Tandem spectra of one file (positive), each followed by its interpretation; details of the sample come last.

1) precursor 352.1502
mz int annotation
120.0806 100 C8H10N+
166.0860 56 C9H12NO2+
84.0443 52 C4H6NO+
102.0548 52 C4H8NO2+
159.0762 46 C6H11N2O3+
187.0712 42 C7H11N2O4+
141.0657 37 C6H9N2O2+
72.0807 17 C4H10N+
86.0963 17 C5H12N+
124.0393 17 C6H6NO2+
96.0443 15 C5H6NO+
84.0807 15 C5H10N+
70.0651 13 C4H8N+
129.1021 7 C6H13N2O+
56.0496 7 C3H6N+
110.0713 5 C5H8N3+
85.0284 4
103.0542 4
277.1179 3
113.0710 3 C5H9N2O+
114.0547 3 C5H8NO2+
83.0603 3
74.0599 3 C3H8NO+
136.0759 2 C8H10NO+
223.1075 2 C11H15N2O3+
130.0863 2
143.1174 2 C7H15N2O+
274.0920 2
68.0494 2
107.0493 2
87.0550 2 C3H7N2O+
55.0543 2 C4H7+
170.0441 2
Which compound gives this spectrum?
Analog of Glu-Val-Phe (CC(C)C(NC(=O)C(N)CCC(=O)O)C(=O)NC(Cc1ccccc1)C(=O)O); mass difference -42.0470, -C3H6. Likely C16H21N3O6, observed as [M+H]+. The formula is firmer than the structure. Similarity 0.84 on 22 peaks. tR 3.4 min.

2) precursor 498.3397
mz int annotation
498.3390 100 precursor
70.0651 86 C4H8N+
86.0963 78 C5H12N+
175.1188 17 C6H15N4O2+
255.1442 14 C11H19N4O3+
272.1714 11 C11H22N5O3+
199.1804 10 C11H23N2O+
140.0817 10 C6H10N3O+
115.0865 9 C5H11N2O+
158.0923 6 C6H12N3O2+
116.0702 6 C5H10NO2+
69.0699 6 C5H9+
112.0868 5 C5H10N3+
84.0807 4 C5H10N+
110.0713 3
60.0557 3
212.1392 2
72.0807 2
129.1024 2
227.1747 2
What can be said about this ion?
The ion is C23H44N7O5+. Likely class: Polypeptides. tR 3.2 min.

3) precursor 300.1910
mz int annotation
70.0651 100 C4H8N+
116.0704 20 C5H10NO2+
86.0963 19 C5H12N+
169.0968 16 C8H13N2O2+
141.1021 14 C7H13N2O+
229.1541 13 C11H21N2O3+ (loss of C3H5NO)
300.1909 12 precursor
89.0596 8
157.1335 7
283.1748 6
133.0858 5
185.1284 3
72.0806 2 C4H10N+
Best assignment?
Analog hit: diprotin A | CCC(C)C(N)C(=O)N1CCCC1C(=O)NC(C(=O)O)C(C)CC | [M+H]+ | delta -42.0470 | -C3H6. Likely C14H25N3O4, observed as [M+H]+. The link is tentative. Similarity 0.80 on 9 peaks. tR 3.6 min.

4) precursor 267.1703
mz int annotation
137.0596 100 C8H9O2+
72.0807 80 C4H10N+
267.1696 71 precursor
250.1431 58 C14H20NO3+ (loss of NH3)
74.0599 36 C3H8NO+
120.0807 21 C8H10N+
179.0702 19 C10H11O3+ (loss of C4H12N2)
166.0861 14 C9H12NO2+
56.0496 6 C3H6N+
55.0543 3
70.0649 3
84.0806 3
89.1071 2
221.1277 2
Identity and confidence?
The ion is C14H23N2O3+. tR 3.1 min.

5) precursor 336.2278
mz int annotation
206.1173 100 C12H16NO2+
336.2277 98 precursor
107.0491 76 C7H7O+
100.0756 18 C5H10NO+
70.0651 17 C4H8N+
72.0807 12 C4H10N+
149.0597 12 C9H9O2+
114.0912 11 C6H12NO+
159.1127 9 C7H15N2O2+
84.0808 9 C5H10N+
86.0964 8 C5H12N+
129.1023 4 C6H13N2O+
116.0704 4 C5H10NO2+
187.1080 4
72.0443 3
121.0646 3
136.0755 3
60.0445 3
58.0653 3
84.0442 3
110.0711 2
112.1118 2
171.1489 2
319.2011 2
What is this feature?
C18H30N3O3+; most likely C18H29N3O3 as [M+H]+. No structure assigned. Likely class: Phenols. tR 3.1 min.
Possible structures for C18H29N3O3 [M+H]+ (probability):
  CC(=O)NCCCCNCCCNC(=O)CCc1ccc(O)cc1 (in silico) 0.20
  CC(=O)NCCCNCCCCNC(=O)CCc1ccc(O)cc1 (in silico) 0.03
  not listed 0.77

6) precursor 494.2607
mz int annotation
84.0807 100 C5H10N+
494.2595 41 precursor
129.1021 38 C6H13N2O+
240.1338 10 C11H18N3O3+
120.0807 10 C8H10N+
159.0764 6 C6H11N2O3+
166.0861 6 C9H12NO2+
70.0651 6 C4H8N+
86.0962 6 C5H12N+
101.1072 6 C5H13N2+
131.0814 5 C5H11N2O2+
84.0442 4 C4H6NO+
102.0549 3
56.0497 3
329.1819 3
132.1018 3
72.0807 3
258.1446 3
290.1714 2
155.1178 2
110.0712 2
60.0445 2
Annotation?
The ion is C23H36N5O7+. Likely class: Carboxylic acids and derivatives. tR 3.2 min.

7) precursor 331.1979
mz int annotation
86.0963 100 C5H12N+
132.1017 56 C6H14NO2+
313.1863 46 C14H25N4O4+ (loss of H2O)
84.0442 44 C4H6NO+
83.0602 44 C4H7N2+
154.0972 43 C7H12N3O+
70.0650 25 C4H8N+
200.1025 24 C8H14N3O3+
155.0812 24 C7H11N2O2+
72.0806 24 C4H10N+
89.0707 21 C3H9N2O+
182.0923 20 C8H12N3O2+
84.0806 17 C5H10N+
186.1234 13 C8H16N3O2+
183.0762 12 C8H11N2O3+
129.1018 11 C6H13N2O+
101.0707 11 C4H9N2O+
110.0601 9 C6H8NO+
120.0806 8 C8H10N+
172.1077 8 C7H14N3O2+
127.0863 8 C6H11N2O+
74.0598 7 C3H8NO+
314.1706 6 C14H24N3O5+ (loss of NH3)
214.1181 5 C9H16N3O3+
203.1392 5 C9H19N2O3+
331.1975 5 precursor
56.0496 5 C3H6N+
166.0494 5 C8H8NO3+
110.0715 4 C5H8N3+
130.0859 4 C6H12NO2+
169.0971 4
55.0544 3
141.1026 3
116.0702 3
242.1492 3
296.1606 3
What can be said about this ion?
C14H27N4O5+; most likely C14H26N4O5 as [M+H]+. No structure assigned. tR 3.2 min.
Possible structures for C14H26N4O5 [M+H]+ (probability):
  Gln-Ala-Leu, CC(C)CC(NC(=O)C(C)NC(=O)C(N)CCC(N)=O)C(=O)O 0.11
  not listed 0.89

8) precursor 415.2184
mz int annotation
70.0651 100 C4H8N+
187.1075 52 C8H15N2O3+
86.0963 18 C5H12N+
229.1541 10 C11H21N2O3+
201.1232 8 C9H17N2O3+
84.0807 8 C5H10N+
72.0807 6 C4H10N+
84.0442 4
129.1022 3
415.2142 3 precursor
245.1127 3
141.1019 2
102.0547 2
What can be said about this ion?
C18H31N4O7+; most likely C18H30N4O7 as [M+H]+. No structure assigned. tR 3.5 min.

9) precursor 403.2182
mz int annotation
86.0963 100 C5H12N+
72.0807 51 C4H10N+
102.0548 46 C4H8NO2+
201.0867 39 C8H13N2O4+
173.0917 36 C7H13N2O3+
203.1388 34 C9H19N2O3+
84.0443 24 C4H6NO+
70.0651 24 C4H8N+
132.1019 23 C6H14NO2+
129.1020 20 C6H13N2O+
84.0807 17 C5H10N+
272.1245 14 C11H18N3O5+
155.0814 14 C7H11N2O2+
74.0601 14 C3H8NO+
191.1024 11 C7H15N2O4+
185.1648 11 C10H21N2O+
110.0714 8 C5H8N3+
403.2171 7 precursor
143.1177 6 C7H15N2O+
213.1598 6 C11H21N2O2+
233.1130 5 C9H17N2O5+
56.0496 5 C3H6N+
118.0859 5 C5H12NO2+
55.0543 4 C4H7+
201.1234 4 C9H17N2O3+
69.0698 4
157.1334 4
286.1387 4
120.0807 3
128.0705 3
157.0965 3
357.2096 3
88.0389 3
243.1325 3
187.1071 3
60.0445 3
Identity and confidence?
C17H31N4O7+; most likely C17H30N4O7 as [M+H]+. No structure assigned. tR 3.5 min.

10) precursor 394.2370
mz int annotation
84.0807 100 C5H10N+
86.0963 54 C5H12N+
129.1022 47 C6H13N2O+
394.2382 28 precursor
70.0651 28 C4H8N+
147.1126 21 C6H15N2O2+
130.0861 21 C6H12NO2+
127.0502 17 C5H7N2O2+
72.0807 17 C4H10N+
70.0287 9 C3H4NO+
84.0442 9 C4H6NO+
110.0710 8 C5H8N3+
155.0453 6 C6H7N2O3+
88.0393 6 C3H6NO2+
69.0699 6 C5H9+
173.1278 6 C8H17N2O2+
120.0806 6 C8H10N+
172.0717 5 C6H10N3O3+
56.0496 5 C3H6N+
85.0839 4
102.0551 4
87.0553 4
226.1194 3
365.7253 3
60.0445 3
87.0997 3
260.1960 3
55.0544 3
82.0288 3
115.0867 3
357.2126 3
112.0870 3
385.7252 3
98.0232 3
377.2082 3
147.0776 2
What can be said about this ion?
Best formula C17H35N3O5S as [M+H]+; not identified further. tR 3.1 min.

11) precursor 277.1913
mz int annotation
206.1173 100 C12H16NO2+ (loss of C4H9N)
277.1905 98 precursor
107.0490 63 C7H7O+
149.0595 10 C9H9O2+
120.0806 5 C8H10N+
112.1120 5 C7H14N+
100.0754 5 C5H10NO+
84.0807 3
58.0654 2
84.0442 2
70.0651 2
121.0648 2
Identity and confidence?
C16H25N2O2+; most likely C16H24N2O2 as [M+H]+. No structure assigned. tR 3.3 min.
Possible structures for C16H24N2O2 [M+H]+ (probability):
  O=C(CCc1ccc(O)cc1)NCCCN1CCCC1 (in silico) 0.21
  not listed 0.79

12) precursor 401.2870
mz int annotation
401.2854 100 precursor
86.0963 93 C5H12N+
70.0650 68 C4H8N+
175.1188 30 C6H15N4O2+
72.0808 19 C4H10N+
84.0806 19 C5H10N+
116.0705 16 C5H10NO2+
199.1802 12 C11H23N2O+
158.0920 11 C6H12N3O2+
60.0558 11
84.0443 10 C4H6NO+
129.1021 7 C6H13N2O+
130.0970 6 C5H12N3O+
112.0865 6 C5H10N3+
110.0710 5 C5H8N3+
156.1128 5 C7H14N3O+
271.1752 5 C12H23N4O3+
384.2595 4 C18H34N5O4+ (loss of NH3)
102.0547 4 C4H8NO2+
115.0860 4 C5H11N2O+
215.1388 3
366.2467 3
74.0599 3 C3H8NO+
114.1019 2
What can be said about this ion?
Level 2: leucylisoleucylarginine | C18H36N6O4 | [M+H]+ | CCC(C)C(NC(=O)C(N)CC(C)C)C(=O)NC(CCCN=C(N)N)C(=O)O Could also be leucylleucylarginine (CC(C)CC(N)C(=O)NC(CC(C)C)C(=O)NC(CCCN=C(N)N)C(=O)O). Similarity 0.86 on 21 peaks. tR 3.0 min.

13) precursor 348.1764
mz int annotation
217.0816 100 C8H13N2O5+
189.0869 82 C7H13N2O4+
86.0963 74 C5H12N+
60.0445 61 C2H6NO+
126.0549 59 C6H8NO2+
84.0443 39 C4H6NO+
132.1018 33 C6H14NO2+
74.0599 33 C3H8NO+
171.0762 28 C7H11N2O3+
102.0548 26 C4H8NO2+
154.0499 25 C7H8NO3+
70.0651 19 C4H8N+
144.0655 19 C6H10NO3+
87.0552 13 C3H7N2O+
110.0710 12 C5H8N3+
98.0600 12 C5H8NO+
56.0496 10 C3H6N+
129.0657 10 C5H9N2O2+
84.0808 10 C5H10N+
72.0806 9 C4H10N+
243.1336 8 C11H19N2O4+
197.1281 8 C10H17N2O2+
70.0287 7 C3H4NO+
85.0283 7 C4H5O2+
129.1023 6 C6H13N2O+
120.0803 5 C8H10N+
153.0660 5 C7H9N2O2+
105.0657 5 C3H9N2O2+
330.1649 5 C14H24N3O6+ (loss of H2O)
88.0392 5 C3H6NO2+
199.0719 4 C8H11N2O4+
143.0814 4 C6H11N2O2+
348.1736 4 precursor
312.1548 4 C14H22N3O5+ (loss of 2 H2O)
147.1126 4
216.0974 4
What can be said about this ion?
C14H26N3O7+; most likely C14H25N3O7 as [M+H]+. No structure assigned. tR 3.2 min.

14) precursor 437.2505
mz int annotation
253.1290 100 C11H17N4O3+
70.0651 81 C4H8N+
110.0712 79 C5H8N3+
156.0766 78 C6H10N3O2+
235.1186 49 C11H15N4O2+
86.0963 41 C5H12N+
437.2500 35 precursor
84.0807 15 C5H10N+
129.1020 12 C6H13N2O+
157.1333 11 C8H17N2O+
84.0443 9 C4H6NO+
166.0611 7 C7H8N3O2+
102.0550 6 C4H8NO2+
72.0807 5 C4H10N+
74.0600 4
185.1285 3
95.0603 3
116.0707 3
83.0603 3
207.1241 3
233.1496 3
162.1027 3
146.0600 2
56.0497 2
93.0447 2
138.0665 2
Identity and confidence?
C20H33N6O5+; most likely C20H32N6O5 as [M+H]+. No structure assigned. Likely class: Polypeptides. tR 3.0 min.
Possible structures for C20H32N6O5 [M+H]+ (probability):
  CCC(C)C(NC(=O)C(C)N)C(=O)N1CCCC1C(=O)NC(Cc1cnc[nH]1)C(=O)O (in silico) 0.08
  CC(C)CC(NC(=O)C(C)N)C(=O)N1CCCC1C(=O)NC(Cc1cnc[nH]1)C(=O)O (in silico) 0.07
  not listed 0.85

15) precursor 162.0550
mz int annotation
162.0547 100 precursor
116.0493 21 C8H6N+ (loss of CH2O2)
134.0598 14 C8H8NO+ (loss of CO)
144.0443 12 C9H6NO+ (loss of H2O)
116.9721 4
106.0650 3 C7H8N+ (loss of C2O2)
139.9820 2
107.0485 2 C7H7O+ (loss of C2HNO)
117.9792 2
144.0540 2
134.0502 2
89.0386 2 C7H5+ (loss of C2H3NO2)
80.9449 2
158.2027 2
65.9218 1
What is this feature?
C9H8NO2+; most likely C9H7NO2 as [M+H]+. No structure assigned. Likely class: Quinolines and derivatives. tR 3.4 min.
Possible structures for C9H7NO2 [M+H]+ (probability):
  Quinoline-4,8-diol, Oc1ccnc2c(O)cccc12 0.06
  quinoline-2,6-diol, Oc1ccc2nc(O)ccc2c1 0.05
  1,5-isoquinolinediol, O=c1[nH]ccc2c(O)cccc12 0.04
  4,6-Dihydroxyquinoline, O=c1cc[nH]c2ccc(O)cc12 0.04
  not listed 0.81

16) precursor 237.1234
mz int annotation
120.0807 100 C8H10N+
166.0861 79 C9H12NO2+ (loss of C3H5NO)
72.0807 10 C4H10N+
86.0962 9 C5H12N+
191.1176 7 C11H15N2O+ (loss of CH2O2)
237.1229 6 precursor
84.0805 5 C5H10N+
129.1019 5 C6H13N2O+
55.0543 3 C4H7+
149.0594 2 C9H9O2+ (loss of C3H8N2O)
146.0599 2 C9H8NO+ (loss of C3H9NO2)
Which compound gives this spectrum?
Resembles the [M+H]+ spectrum of Glycyl-L-phenylalanine (NCC(=O)NC(Cc1ccccc1)C(=O)O, m/z 223.1077); the precursor differs by +CH2. Ion C12H17N2O3+, neutral C12H16N2O3. Probably one more CH2 (methylated form or homolog); the site is not known. Treat the relationship as a lead only. tR 3.2 min.

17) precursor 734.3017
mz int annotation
129.1022 100 C6H13N2O+
84.0807 84 C5H10N+
70.0651 59 C4H8N+
734.2985 24 precursor
226.1186 22 C10H16N3O3+
88.0391 10 C3H6NO2+
244.1293 8
209.0912 8 C10H13N2O3+
213.0866 6 C9H13N2O4+
362.1365 6
86.0964 6 C5H12N+
60.0445 5 C2H6NO+
185.0920 5 C8H13N2O3+
72.0807 4
84.0444 3
102.0549 2
355.1617 2
585.2533 2
634.1900 2
208.1074 2
139.0869 2
169.0975 2
56.0496 2
74.0599 2
Best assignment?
The ion is C29H48N7O13S+. Likely class: Polypeptides. tR 3.3 min.

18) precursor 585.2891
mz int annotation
70.0651 100 C4H8N+
127.0865 46 C6H11N2O+
155.0813 36 C7H11N2O2+
351.2009 12
252.1337 10 C12H18N3O3+
585.2863 10 precursor
323.2068 8
169.1333 8 C9H17N2O+
84.0806 7 C5H10N+
72.0807 6 C4H10N+
438.2337 6
110.0709 5 C5H8N3+
129.1017 4 C6H13N2O+
86.0962 4 C5H12N+
112.0866 3
211.1555 3
84.0442 3
431.2134 3
98.0601 3
371.2007 2
181.1335 2
195.1118 2
Best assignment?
C25H41N6O10+; most likely C25H40N6O10 as [M+H]+. No structure assigned. Likely class: Polypeptides. tR 3.2 min.
Possible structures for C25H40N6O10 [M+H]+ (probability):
  CC(C)C(NC(=O)C1CCCN1C(=O)C1CCCN1C(=O)CN)C(=O)NC(CO)C(=O)NC(CCC(=O)O)C(=O)O (in silico) 0.21
  not listed 0.79

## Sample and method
Source: Mus musculus
MS platform: Q Exactive
Project: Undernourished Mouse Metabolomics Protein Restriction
